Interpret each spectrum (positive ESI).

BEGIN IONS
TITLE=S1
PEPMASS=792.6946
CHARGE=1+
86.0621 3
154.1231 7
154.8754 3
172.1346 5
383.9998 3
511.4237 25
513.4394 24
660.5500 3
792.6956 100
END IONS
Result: Unknown. Observed at 13.1 min.

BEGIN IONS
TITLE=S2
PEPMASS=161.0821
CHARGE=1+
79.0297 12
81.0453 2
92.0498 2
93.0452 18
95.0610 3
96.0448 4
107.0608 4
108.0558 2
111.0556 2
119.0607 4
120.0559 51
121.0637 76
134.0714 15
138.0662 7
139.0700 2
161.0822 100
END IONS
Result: Ion formula C8H9N4+; adduct and structure open. Observed at 13.1 min.

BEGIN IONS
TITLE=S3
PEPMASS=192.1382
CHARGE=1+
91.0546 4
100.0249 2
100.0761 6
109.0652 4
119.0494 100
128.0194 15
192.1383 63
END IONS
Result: Assigned ions: 119.0494 C8H7O+, 100.0761 C5H10NO+. Ion formula C12H18NO+; adduct and structure open. Likely class: Benzene and substituted derivatives. Observed at 13.2 min.

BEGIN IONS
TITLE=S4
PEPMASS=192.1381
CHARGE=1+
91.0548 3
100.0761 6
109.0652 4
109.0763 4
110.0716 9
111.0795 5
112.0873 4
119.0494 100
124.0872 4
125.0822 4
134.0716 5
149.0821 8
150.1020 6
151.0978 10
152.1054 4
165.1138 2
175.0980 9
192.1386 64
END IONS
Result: Ion formula C12H18NO+; adduct and structure open. Observed at 13.0 min.

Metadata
Source given for the study: environmental samples
Acquired on: Q Exactive
Preparation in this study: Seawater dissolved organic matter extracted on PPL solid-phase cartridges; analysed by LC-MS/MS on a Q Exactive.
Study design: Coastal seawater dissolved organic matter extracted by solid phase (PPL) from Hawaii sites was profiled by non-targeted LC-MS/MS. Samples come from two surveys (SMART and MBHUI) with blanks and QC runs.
Extract: PPL solid phase extraction
Material: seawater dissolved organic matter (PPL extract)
Setting: coastal survey (MBHUI)
Title: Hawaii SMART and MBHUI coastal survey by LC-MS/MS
Keywords: DOM, Hawaii, Non-targeted LC-MS/MS
MassIVE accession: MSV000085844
